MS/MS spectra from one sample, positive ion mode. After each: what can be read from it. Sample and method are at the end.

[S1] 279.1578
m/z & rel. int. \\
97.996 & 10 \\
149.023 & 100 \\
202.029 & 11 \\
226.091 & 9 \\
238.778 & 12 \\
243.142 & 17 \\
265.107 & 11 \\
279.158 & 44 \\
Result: Likely formula C16H22O4 ([M+H]+, ion C16H23O4+). Likely class: Benzene and substituted derivatives. Observed at 2.4 min.
Peak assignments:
279.158 C16H23O4+ precursor
149.023 C8H5O3+
Candidates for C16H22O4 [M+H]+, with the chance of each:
Diisobutyl phthalate, CC(C)COC(=O)c1ccccc1C(=O)OCC(C)C: 0.28
Octyl hydrogen phthalate, CCCCCCCCOC(=O)c1ccccc1C(=O)O: 0.07
Dibutyl phthalate, CCCCOC(=O)c1ccccc1C(=O)OCCCC: 0.05
none of these: 0.60

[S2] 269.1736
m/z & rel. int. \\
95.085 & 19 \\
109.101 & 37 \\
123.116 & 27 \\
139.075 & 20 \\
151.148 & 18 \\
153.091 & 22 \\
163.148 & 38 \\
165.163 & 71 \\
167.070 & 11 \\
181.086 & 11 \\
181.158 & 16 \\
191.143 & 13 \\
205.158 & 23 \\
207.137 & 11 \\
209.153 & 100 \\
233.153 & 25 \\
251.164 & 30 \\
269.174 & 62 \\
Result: Ion formula C15H25O4+; adduct and structure open. Observed at 2.7 min.
Peak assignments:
269.174 C15H25O4+ precursor
251.164 C15H23O3+ (loss of H2O)
233.153 C15H21O2+ (loss of 2 H2O)
209.153 C13H21O2+ (loss of C2H4O2)
207.137 C13H19O2+ (loss of C2H6O2)
205.158 C14H21O+ (loss of CH2O2 + H2O)
191.143 C13H19O+ (loss of C2H6O3)
181.158 C12H21O+ (loss of C3H4O3)
181.086 C10H13O3+ (loss of C5H12O)
167.070 C9H11O3+
165.163 C12H21+
163.148 C12H19+
153.091 C9H13O2+
151.148 C11H19+
139.075 C8H11O2+
123.116 C9H15+
109.101 C8H13+
95.085 C7H11+

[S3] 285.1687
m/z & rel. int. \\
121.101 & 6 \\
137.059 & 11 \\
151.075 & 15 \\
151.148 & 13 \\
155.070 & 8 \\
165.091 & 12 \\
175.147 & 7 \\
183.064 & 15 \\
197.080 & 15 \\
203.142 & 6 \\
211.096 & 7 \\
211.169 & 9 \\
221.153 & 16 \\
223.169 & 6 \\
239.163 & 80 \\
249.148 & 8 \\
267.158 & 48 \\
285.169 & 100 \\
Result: Ion formula C15H25O5+; adduct and structure open. Observed at 2.8 min.
Peak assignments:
285.169 C15H25O5+ precursor
267.158 C15H23O4+ (loss of H2O)
249.148 C15H21O3+ (loss of 2 H2O)
239.163 C14H23O3+ (loss of CH2O2)
223.169 C14H23O2+ (loss of CH2O3)
221.153 C14H21O2+ (loss of CH2O2 + H2O)
211.169 C13H23O2+ (loss of C2H2O3)
211.096 C11H15O4+ (loss of C4H10O)
203.142 C14H19O+ (loss of CH6O4)
197.080 C10H13O4+ (loss of C5H12O)
183.064 C9H11O4+
175.147 C13H19+
165.091 C10H13O2+
155.070 C8H11O3+
151.148 C11H19+
151.075 C9H11O2+
137.059 C8H9O2+
121.101 C9H13+

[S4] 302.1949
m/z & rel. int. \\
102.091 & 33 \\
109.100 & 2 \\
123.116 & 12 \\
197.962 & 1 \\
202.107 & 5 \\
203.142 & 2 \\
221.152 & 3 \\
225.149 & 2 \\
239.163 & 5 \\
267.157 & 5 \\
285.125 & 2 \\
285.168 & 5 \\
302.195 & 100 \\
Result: Ion formula C15H28NO5+; adduct and structure open. Observed at 2.8 min.
Peak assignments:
302.195 C15H28NO5+ precursor
285.168 C15H25O5+ (loss of NH3)
267.157 C15H23O4+ (loss of H2O + NH3)
239.163 C14H23O3+ (loss of CH5NO2)
225.149 C13H21O3+ (loss of C2H7NO2)
221.152 C14H21O2+ (loss of CH7NO3)
203.142 C14H19O+ (loss of CH9NO4)
202.107 C9H16NO4+
123.116 C9H15+
109.100 C8H13+

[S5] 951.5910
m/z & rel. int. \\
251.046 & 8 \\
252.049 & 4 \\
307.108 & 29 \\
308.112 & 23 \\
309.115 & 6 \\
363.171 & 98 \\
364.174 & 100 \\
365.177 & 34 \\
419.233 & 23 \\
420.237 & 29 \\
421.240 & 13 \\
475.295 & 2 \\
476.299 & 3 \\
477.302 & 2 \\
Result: No annotation. Observed at 2.9 min.

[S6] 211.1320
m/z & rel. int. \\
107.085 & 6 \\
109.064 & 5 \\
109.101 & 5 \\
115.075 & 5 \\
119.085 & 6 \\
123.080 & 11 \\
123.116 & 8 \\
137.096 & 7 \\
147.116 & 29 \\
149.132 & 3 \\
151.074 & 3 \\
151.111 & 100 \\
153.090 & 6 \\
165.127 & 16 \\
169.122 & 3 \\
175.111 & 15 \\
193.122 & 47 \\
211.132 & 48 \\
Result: Likely formula C12H18O3 ([M+H]+, ion C12H19O3+). Observed at 3.4 min.
Peak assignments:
211.132 C12H19O3+ precursor
193.122 C12H17O2+ (loss of H2O)
175.111 C12H15O+ (loss of 2 H2O)
165.127 C11H17O+ (loss of CH2O2)
153.090 C9H13O2+ (loss of C3H6O)
151.111 C10H15O+ (loss of C2H4O2)
147.116 C11H15+ (loss of CH2O2 + H2O)
137.096 C9H13O+ (loss of C3H6O2)
123.116 C9H15+ (loss of C3H4O3)
123.080 C8H11O+ (loss of C4H8O2)
119.085 C9H11+ (loss of C3H8O3)
115.075 C6H11O2+ (loss of C6H8O)
109.101 C8H13+
109.064 C7H9O+
107.085 C8H11+

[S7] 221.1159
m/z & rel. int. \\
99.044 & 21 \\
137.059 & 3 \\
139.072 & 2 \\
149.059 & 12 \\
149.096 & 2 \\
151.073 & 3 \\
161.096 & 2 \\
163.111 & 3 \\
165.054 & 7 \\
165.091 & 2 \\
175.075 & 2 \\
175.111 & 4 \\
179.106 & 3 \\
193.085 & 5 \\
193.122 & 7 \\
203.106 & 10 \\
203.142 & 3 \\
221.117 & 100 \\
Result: Ion formula C13H17O3+; adduct and structure open. Observed at 3.6 min.
Peak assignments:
221.117 C13H17O3+ precursor
203.106 C13H15O2+ (loss of H2O)
193.122 C12H17O2+ (loss of CO)
193.085 C11H13O3+ (loss of C2H4)
179.106 C11H15O2+ (loss of C2H2O)
175.111 C12H15O+ (loss of CH2O2)
175.075 C11H11O2+ (loss of C2H6O)
165.091 C10H13O2+ (loss of C3H4O)
165.054 C9H9O3+ (loss of C4H8)
163.111 C11H15O+ (loss of C2H2O2)
161.096 C11H13O+ (loss of C2H4O2)
149.096 C10H13O+ (loss of C3H4O2)
149.059 C9H9O2+ (loss of C4H8O)
137.059 C8H9O2+ (loss of C5H8O)
99.044 C5H7O2+

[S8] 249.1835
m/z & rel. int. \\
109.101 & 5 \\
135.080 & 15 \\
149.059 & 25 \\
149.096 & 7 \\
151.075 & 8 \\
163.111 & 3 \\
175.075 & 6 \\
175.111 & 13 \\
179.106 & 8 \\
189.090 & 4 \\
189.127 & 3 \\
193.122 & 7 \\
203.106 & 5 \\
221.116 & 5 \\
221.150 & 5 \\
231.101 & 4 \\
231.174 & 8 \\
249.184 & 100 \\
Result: Ion formula C16H25O2+; adduct and structure open. Observed at 3.7 min.
Peak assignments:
249.184 C16H25O2+ precursor
231.174 C16H23O+ (loss of H2O)
193.122 C12H17O2+ (loss of C4H8)
189.127 C13H17O+ (loss of C3H8O)
179.106 C11H15O2+ (loss of C5H10)
175.111 C12H15O+ (loss of C4H10O)
163.111 C11H15O+ (loss of C5H10O)
151.075 C9H11O2+ (loss of C7H14)
149.096 C10H13O+
149.059 C9H9O2+
135.080 C9H11O+
109.101 C8H13+

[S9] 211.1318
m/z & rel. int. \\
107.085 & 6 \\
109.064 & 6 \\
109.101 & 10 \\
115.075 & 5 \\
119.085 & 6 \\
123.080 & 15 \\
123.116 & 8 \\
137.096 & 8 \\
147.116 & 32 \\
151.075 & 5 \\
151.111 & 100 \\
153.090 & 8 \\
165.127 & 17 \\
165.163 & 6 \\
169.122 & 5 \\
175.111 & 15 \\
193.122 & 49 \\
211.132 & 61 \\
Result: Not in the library, but it fragments like Methyl jasmonate (CCC=CCC1C(=O)CCC1CC(=O)OC) offset by -14.0157 = -CH2. Ion C12H19O3+, neutral C12H18O3. The scaffold is a hypothesis. Observed at 4.7 min.
Peak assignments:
211.132 C12H19O3+ precursor
193.122 C12H17O2+ (loss of H2O)
175.111 C12H15O+ (loss of 2 H2O)
165.127 C11H17O+ (loss of CH2O2)
151.111 C10H15O+ (loss of C2H4O2)
151.075 C9H11O2+ (loss of C3H8O)
147.116 C11H15+ (loss of CH2O2 + H2O)
137.096 C9H13O+ (loss of C3H6O2)
123.116 C9H15+ (loss of C3H4O3)
123.080 C8H11O+ (loss of C4H8O2)
119.085 C9H11+ (loss of C3H8O3)
109.101 C8H13+
109.064 C7H9O+
107.085 C8H11+

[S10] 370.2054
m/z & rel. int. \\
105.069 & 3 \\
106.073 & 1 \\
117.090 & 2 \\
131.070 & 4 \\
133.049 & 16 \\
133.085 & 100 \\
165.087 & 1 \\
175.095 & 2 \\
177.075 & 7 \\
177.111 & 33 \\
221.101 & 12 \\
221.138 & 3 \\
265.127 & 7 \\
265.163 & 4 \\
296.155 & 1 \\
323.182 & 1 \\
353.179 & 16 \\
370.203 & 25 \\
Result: Level 4: C15H28O9 | [M+NH4]+. Observed at 4.9 min.
Peak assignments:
370.203 C15H32NO9+ precursor
353.179 C15H29O9+ (loss of NH3)
265.127 C11H21O7+
221.101 C9H17O6+
177.111 C8H17O4+
177.075 C7H13O5+
133.085 C6H13O3+
133.049 C5H9O4+

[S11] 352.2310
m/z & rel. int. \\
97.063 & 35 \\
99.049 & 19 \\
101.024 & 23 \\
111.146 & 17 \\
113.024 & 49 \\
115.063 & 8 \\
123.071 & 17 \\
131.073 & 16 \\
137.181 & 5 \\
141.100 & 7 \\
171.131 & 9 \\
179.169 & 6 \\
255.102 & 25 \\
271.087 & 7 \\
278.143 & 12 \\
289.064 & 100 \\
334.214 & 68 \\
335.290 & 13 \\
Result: No annotation. Observed at 5.0 min.

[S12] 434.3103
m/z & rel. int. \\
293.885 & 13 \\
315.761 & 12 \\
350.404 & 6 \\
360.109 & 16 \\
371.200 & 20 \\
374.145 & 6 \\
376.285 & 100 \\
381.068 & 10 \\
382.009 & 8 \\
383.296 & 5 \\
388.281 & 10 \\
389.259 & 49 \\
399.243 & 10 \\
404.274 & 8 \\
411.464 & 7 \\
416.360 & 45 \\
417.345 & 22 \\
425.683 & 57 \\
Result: No confident match or formula. Observed at 5.1 min.

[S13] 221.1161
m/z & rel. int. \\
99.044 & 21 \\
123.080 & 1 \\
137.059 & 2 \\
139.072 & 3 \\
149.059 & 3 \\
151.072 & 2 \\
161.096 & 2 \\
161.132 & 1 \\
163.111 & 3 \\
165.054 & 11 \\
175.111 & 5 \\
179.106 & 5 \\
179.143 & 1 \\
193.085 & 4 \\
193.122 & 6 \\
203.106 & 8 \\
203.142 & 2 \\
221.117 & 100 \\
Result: Ion formula C13H17O3+; adduct and structure open. Observed at 5.2 min.
Peak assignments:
221.117 C13H17O3+ precursor
203.106 C13H15O2+ (loss of H2O)
193.122 C12H17O2+ (loss of CO)
193.085 C11H13O3+ (loss of C2H4)
179.106 C11H15O2+ (loss of C2H2O)
175.111 C12H15O+ (loss of CH2O2)
165.054 C9H9O3+ (loss of C4H8)
163.111 C11H15O+ (loss of C2H2O2)
161.096 C11H13O+ (loss of C2H4O2)
149.059 C9H9O2+ (loss of C4H8O)
137.059 C8H9O2+ (loss of C5H8O)
123.080 C8H11O+ (loss of C5H6O2)
99.044 C5H7O2+

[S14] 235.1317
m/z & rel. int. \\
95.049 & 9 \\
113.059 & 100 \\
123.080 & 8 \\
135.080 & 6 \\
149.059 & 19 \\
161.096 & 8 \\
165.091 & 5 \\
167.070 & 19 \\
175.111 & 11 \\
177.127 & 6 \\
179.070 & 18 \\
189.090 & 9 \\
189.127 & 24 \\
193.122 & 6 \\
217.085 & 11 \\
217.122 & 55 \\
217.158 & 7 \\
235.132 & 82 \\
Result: Ion formula C14H19O3+; adduct and structure open. Observed at 5.6 min.
Peak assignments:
235.132 C14H19O3+ precursor
217.122 C14H17O2+ (loss of H2O)
193.122 C12H17O2+ (loss of C2H2O)
189.127 C13H17O+ (loss of CH2O2)
189.090 C12H13O2+ (loss of C2H6O)
179.070 C10H11O3+ (loss of C4H8)
177.127 C12H17O+ (loss of C2H2O2)
175.111 C12H15O+ (loss of C2H4O2)
167.070 C9H11O3+ (loss of C5H8)
165.091 C10H13O2+ (loss of C4H6O)
161.096 C11H13O+ (loss of C3H6O2)
149.059 C9H9O2+ (loss of C5H10O)
135.080 C9H11O+
123.080 C8H11O+
113.059 C6H9O2+
95.049 C6H7O+

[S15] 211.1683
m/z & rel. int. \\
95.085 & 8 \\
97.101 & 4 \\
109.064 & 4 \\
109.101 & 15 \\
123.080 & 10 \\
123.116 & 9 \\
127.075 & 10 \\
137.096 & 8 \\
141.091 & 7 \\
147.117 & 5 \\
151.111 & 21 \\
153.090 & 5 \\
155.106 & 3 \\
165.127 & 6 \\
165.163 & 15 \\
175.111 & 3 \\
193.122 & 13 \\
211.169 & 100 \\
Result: Ion formula C13H23O2+; adduct and structure open. Observed at 5.7 min.
Peak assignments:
211.169 C13H23O2+ precursor
165.163 C12H21+ (loss of CH2O2)
165.127 C11H17O+ (loss of C2H6O)
155.106 C9H15O2+ (loss of C4H8)
153.090 C9H13O2+ (loss of C4H10)
151.111 C10H15O+ (loss of C3H8O)
147.117 C11H15+ (loss of C2H8O2)
141.091 C8H13O2+ (loss of C5H10)
137.096 C9H13O+ (loss of C4H10O)
127.075 C7H11O2+ (loss of C6H12)
123.116 C9H15+ (loss of C4H8O2)
123.080 C8H11O+ (loss of C5H12O)
109.101 C8H13+
109.064 C7H9O+
97.101 C7H13+
95.085 C7H11+

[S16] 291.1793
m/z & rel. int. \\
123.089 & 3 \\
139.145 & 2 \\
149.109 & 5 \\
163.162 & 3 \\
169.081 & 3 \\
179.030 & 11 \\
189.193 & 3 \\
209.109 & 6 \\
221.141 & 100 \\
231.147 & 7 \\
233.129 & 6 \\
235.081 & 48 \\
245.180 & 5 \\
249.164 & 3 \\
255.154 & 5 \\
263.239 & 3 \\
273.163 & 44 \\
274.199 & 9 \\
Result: Unknown. Observed at 5.7 min.

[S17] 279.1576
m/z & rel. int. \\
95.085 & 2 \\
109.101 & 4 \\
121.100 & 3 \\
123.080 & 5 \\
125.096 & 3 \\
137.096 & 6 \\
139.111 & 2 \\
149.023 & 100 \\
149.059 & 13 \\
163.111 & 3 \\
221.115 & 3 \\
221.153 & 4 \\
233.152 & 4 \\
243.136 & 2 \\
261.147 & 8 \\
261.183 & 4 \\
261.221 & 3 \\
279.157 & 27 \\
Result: Ion formula C16H23O4+; adduct and structure open. Likely class: Benzene and substituted derivatives. Observed at 5.8 min.
Peak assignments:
279.157 C16H23O4+ precursor
261.147 C16H21O3+ (loss of H2O)
233.152 C15H21O2+ (loss of CH2O2)
149.059 C9H9O2+
149.023 C8H5O3+
137.096 C9H13O+
123.080 C8H11O+
109.101 C8H13+

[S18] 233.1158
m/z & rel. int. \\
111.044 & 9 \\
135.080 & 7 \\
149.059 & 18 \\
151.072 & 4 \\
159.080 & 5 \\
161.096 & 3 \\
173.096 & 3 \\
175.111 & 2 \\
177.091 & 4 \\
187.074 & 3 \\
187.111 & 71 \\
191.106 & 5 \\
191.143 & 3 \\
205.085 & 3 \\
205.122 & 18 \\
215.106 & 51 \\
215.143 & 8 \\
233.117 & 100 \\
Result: Likely formula C14H16O3 ([M+H]+, ion C14H17O3+). Observed at 6.3 min.
Peak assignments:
233.117 C14H17O3+ precursor
215.106 C14H15O2+ (loss of H2O)
205.122 C13H17O2+ (loss of CO)
191.106 C12H15O2+ (loss of C2H2O)
187.111 C13H15O+ (loss of CH2O2)
187.074 C12H11O2+ (loss of C2H6O)
177.091 C11H13O2+ (loss of C3H4O)
161.096 C11H13O+ (loss of C3H4O2)
159.080 C11H11O+ (loss of C3H6O2)
149.059 C9H9O2+ (loss of C5H8O)
135.080 C9H11O+ (loss of C5H6O2)
111.044 C6H7O2+

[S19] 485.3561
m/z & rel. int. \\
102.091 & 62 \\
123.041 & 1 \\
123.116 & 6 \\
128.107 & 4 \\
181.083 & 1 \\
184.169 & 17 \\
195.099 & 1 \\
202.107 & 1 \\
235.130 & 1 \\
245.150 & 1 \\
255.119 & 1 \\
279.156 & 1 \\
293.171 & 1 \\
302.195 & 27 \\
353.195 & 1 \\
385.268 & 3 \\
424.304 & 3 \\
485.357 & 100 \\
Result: Likely formula C26H48N2O6 ([M+H]+, ion C26H49N2O6+). Observed at 6.3 min.
Peak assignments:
485.357 C26H49N2O6+ precursor
424.304 C24H42NO5+ (loss of C2H7NO)
385.268 C20H37N2O5+
302.195 C15H28NO5+
184.169 C11H22NO+
128.107 C7H14NO+
123.116 C9H15+
102.091 C5H12NO+
Candidates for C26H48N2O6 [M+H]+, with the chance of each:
CC1(C)CC(OC(=O)CCC(=O)OC2CC(C)(C)N(CCO)C(C)(C)C2)CC(C)(C)N1CCO: 0.49
CCON1C(C)(C)CC(OC(=O)CCC(=O)OC2CC(C)(C)N(OCC)C(C)(C)C2)CC1(C)C: 0.08
none of these: 0.43

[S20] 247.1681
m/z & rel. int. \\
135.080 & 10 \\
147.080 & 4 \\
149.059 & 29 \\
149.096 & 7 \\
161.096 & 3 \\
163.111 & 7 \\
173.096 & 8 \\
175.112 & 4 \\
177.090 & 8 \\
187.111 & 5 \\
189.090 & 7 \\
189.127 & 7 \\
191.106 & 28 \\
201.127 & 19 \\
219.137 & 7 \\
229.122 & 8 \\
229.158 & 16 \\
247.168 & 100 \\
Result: Ion formula C16H23O2+; adduct and structure open. Observed at 6.6 min.
Peak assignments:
247.168 C16H23O2+ precursor
229.158 C16H21O+ (loss of H2O)
219.137 C14H19O2+ (loss of C2H4)
201.127 C14H17O+ (loss of C2H6O)
191.106 C12H15O2+ (loss of C4H8)
189.127 C13H17O+ (loss of C3H6O)
189.090 C12H13O2+ (loss of C4H10)
187.111 C13H15O+ (loss of C3H8O)
177.090 C11H13O2+ (loss of C5H10)
175.112 C12H15O+ (loss of C4H8O)
173.096 C12H13O+ (loss of C4H10O)
163.111 C11H15O+ (loss of C5H8O)
161.096 C11H13O+ (loss of C5H10O)
149.096 C10H13O+ (loss of C6H10O)
149.059 C9H9O2+ (loss of C7H14)
147.080 C10H11O+
135.080 C9H11O+

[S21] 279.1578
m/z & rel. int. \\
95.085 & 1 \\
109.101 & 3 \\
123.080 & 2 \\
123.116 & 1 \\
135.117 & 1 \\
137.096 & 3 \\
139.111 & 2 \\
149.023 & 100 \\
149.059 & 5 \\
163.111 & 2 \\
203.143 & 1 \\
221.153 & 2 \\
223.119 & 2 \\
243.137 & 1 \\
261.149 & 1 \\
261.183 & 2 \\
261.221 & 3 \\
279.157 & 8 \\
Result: Likely formula C16H22O4 ([M+H]+, ion C16H23O4+). Likely class: Benzene and substituted derivatives. Observed at 6.8 min.
Peak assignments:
279.157 C16H23O4+ precursor
149.059 C9H9O2+
149.023 C8H5O3+
Candidates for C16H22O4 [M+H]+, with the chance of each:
Dibutyl phthalate, CCCCOC(=O)c1ccccc1C(=O)OCCCC: 0.30
Diisobutyl phthalate, CC(C)COC(=O)c1ccccc1C(=O)OCC(C)C: 0.07
MEHP, CCCCC(CC)COC(=O)c1ccccc1C(=O)O: 0.06
Octyl hydrogen phthalate, CCCCCCCCOC(=O)c1ccccc1C(=O)O: 0.05
none of these: 0.52

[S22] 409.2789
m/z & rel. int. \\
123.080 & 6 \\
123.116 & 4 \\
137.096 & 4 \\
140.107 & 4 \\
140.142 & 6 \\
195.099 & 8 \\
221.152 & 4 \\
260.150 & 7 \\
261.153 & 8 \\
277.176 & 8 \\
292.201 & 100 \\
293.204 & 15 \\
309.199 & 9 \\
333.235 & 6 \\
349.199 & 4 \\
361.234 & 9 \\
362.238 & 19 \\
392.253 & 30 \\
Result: Level 4: C21H37N4O4+. Observed at 6.8 min.
Peak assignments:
392.253 C21H34N3O4+ (loss of NH3)
292.201 C16H26N3O2+
140.142 C9H18N+
123.080 C8H11O+

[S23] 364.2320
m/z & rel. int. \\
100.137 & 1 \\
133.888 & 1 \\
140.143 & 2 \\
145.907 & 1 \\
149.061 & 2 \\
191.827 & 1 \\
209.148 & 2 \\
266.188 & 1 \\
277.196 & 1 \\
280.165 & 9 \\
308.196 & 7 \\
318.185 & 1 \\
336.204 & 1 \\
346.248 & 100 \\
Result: Unassigned. Observed at 6.9 min.

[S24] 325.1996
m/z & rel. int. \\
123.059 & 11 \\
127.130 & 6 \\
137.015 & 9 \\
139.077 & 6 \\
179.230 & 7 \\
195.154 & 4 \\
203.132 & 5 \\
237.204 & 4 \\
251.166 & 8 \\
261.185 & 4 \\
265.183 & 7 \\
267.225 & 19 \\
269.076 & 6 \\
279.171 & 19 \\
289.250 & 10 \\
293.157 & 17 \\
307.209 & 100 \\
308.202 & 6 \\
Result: No confident match or formula. Observed at 6.9 min.

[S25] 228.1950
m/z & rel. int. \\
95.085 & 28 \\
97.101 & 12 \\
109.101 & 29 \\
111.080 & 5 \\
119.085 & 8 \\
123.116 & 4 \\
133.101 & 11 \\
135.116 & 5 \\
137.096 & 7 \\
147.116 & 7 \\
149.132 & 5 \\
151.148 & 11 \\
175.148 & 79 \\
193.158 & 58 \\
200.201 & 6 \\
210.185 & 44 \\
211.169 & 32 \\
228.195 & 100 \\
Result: Ion formula C13H26NO2+; adduct and structure open. Likely class: Fatty Acyls. Observed at 6.9 min.
Peak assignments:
228.195 C13H26NO2+ precursor
211.169 C13H23O2+ (loss of NH3)
210.185 C13H24NO+ (loss of H2O)
200.201 C12H26NO+ (loss of CO)
193.158 C13H21O+ (loss of H2O + NH3)
175.148 C13H19+ (loss of 2 H2O + NH3)
151.148 C11H19+ (loss of C2H7NO2)
149.132 C11H17+ (loss of C2H9NO2)
147.116 C11H15+ (loss of C2H11NO2)
135.116 C10H15+ (loss of C3H11NO2)
133.101 C10H13+ (loss of C3H13NO2)
123.116 C9H15+
119.085 C9H11+
111.080 C7H11O+
109.101 C8H13+
97.101 C7H13+
95.085 C7H11+

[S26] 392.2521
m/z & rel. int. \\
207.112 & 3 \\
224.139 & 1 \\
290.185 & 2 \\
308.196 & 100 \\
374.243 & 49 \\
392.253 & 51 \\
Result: Likely formula C21H33N3O4 ([M+H]+, ion C21H34N3O4+). Likely class: Benzene and substituted derivatives. Observed at 7.3 min.
Peak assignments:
392.253 C21H34N3O4+ precursor
374.243 C21H32N3O3+ (loss of H2O)
308.196 C16H26N3O3+ (loss of C5H8O)
Candidates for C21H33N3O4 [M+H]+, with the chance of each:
CC(C)(C)C(=O)Nc1cc(NC(=O)C(C)(C)C)c(O)c(NC(=O)C(C)(C)C)c1 (in silico): 0.04
CC(C)CC(=O)Nc1cc(NC(=O)CC(C)C)c(O)c(NC(=O)CC(C)C)c1 (in silico): 0.04
CCCCC(=O)Nc1cc(NC(=O)CCCC)c(O)c(NC(=O)CCCC)c1 (in silico): 0.03
none of these: 0.89

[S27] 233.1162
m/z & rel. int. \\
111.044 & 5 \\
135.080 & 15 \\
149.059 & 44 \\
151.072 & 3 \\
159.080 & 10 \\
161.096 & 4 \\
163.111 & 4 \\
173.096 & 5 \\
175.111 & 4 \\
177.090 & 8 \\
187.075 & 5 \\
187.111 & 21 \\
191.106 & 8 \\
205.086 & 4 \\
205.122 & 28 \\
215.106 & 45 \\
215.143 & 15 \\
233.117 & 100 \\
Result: Ion formula C14H17O3+; adduct and structure open. Observed at 7.4 min.
Peak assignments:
233.117 C14H17O3+ precursor
215.106 C14H15O2+ (loss of H2O)
205.122 C13H17O2+ (loss of CO)
205.086 C12H13O3+ (loss of C2H4)
191.106 C12H15O2+ (loss of C2H2O)
187.111 C13H15O+ (loss of CH2O2)
187.075 C12H11O2+ (loss of C2H6O)
177.090 C11H13O2+ (loss of C3H4O)
175.111 C12H15O+ (loss of C2H2O2)
173.096 C12H13O+ (loss of C2H4O2)
163.111 C11H15O+ (loss of C3H2O2)
161.096 C11H13O+ (loss of C3H4O2)
159.080 C11H11O+ (loss of C3H6O2)
149.059 C9H9O2+ (loss of C5H8O)
135.080 C9H11O+ (loss of C5H6O2)
111.044 C6H7O2+

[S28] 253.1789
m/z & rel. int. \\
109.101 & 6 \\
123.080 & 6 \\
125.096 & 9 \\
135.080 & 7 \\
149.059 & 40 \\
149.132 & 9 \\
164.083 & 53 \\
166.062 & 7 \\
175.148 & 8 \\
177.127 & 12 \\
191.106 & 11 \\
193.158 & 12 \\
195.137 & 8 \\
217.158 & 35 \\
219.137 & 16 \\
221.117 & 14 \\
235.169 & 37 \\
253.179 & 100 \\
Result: Likely formula C15H24O3 ([M+H]+, ion C15H25O3+). Observed at 7.5 min.
Peak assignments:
253.179 C15H25O3+ precursor
235.169 C15H23O2+ (loss of H2O)
219.137 C14H19O2+ (loss of CH6O)
217.158 C15H21O+ (loss of 2 H2O)
195.137 C12H19O2+ (loss of C3H6O)
193.158 C13H21O+ (loss of C2H4O2)
191.106 C12H15O2+ (loss of C3H10O)
177.127 C12H17O+ (loss of C3H8O2)
175.148 C13H19+ (loss of C2H6O3)
164.083 C10H12O2+•
149.132 C11H17+
135.080 C9H11O+
125.096 C8H13O+
123.080 C8H11O+
109.101 C8H13+

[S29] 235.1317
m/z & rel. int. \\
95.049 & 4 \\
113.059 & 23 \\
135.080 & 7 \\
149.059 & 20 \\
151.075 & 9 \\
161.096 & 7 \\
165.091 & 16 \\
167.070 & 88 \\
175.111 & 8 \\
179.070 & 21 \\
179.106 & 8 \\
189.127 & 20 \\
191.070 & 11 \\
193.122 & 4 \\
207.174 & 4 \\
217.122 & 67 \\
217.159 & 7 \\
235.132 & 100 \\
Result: Ion formula C14H19O3+; adduct and structure open. Observed at 7.7 min.
Peak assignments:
235.132 C14H19O3+ precursor
217.122 C14H17O2+ (loss of H2O)
193.122 C12H17O2+ (loss of C2H2O)
191.070 C11H11O3+ (loss of C3H8)
189.127 C13H17O+ (loss of CH2O2)
179.106 C11H15O2+ (loss of C3H4O)
179.070 C10H11O3+ (loss of C4H8)
175.111 C12H15O+ (loss of C2H4O2)
167.070 C9H11O3+ (loss of C5H8)
165.091 C10H13O2+ (loss of C4H6O)
161.096 C11H13O+ (loss of C3H6O2)
151.075 C9H11O2+ (loss of C5H8O)
149.059 C9H9O2+ (loss of C5H10O)
135.080 C9H11O+
113.059 C6H9O2+
95.049 C6H7O+

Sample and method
Organism or sample type: Homo sapiens
Mass spectrometer: LTQ Orbitrap Velos
Sample metadata: time: 24 h; method: lipidomics, positive mode, HSS T3 column, LTQ Orbitrap Velos; material: primary human microvascular endothelial cells; treatment: icMERS-CoV infection; extract: MPLEx chloroform phase (lipids)
Study: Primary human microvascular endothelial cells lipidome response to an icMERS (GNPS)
Keywords: omics, lipidomics, MERS-CoV
MassIVE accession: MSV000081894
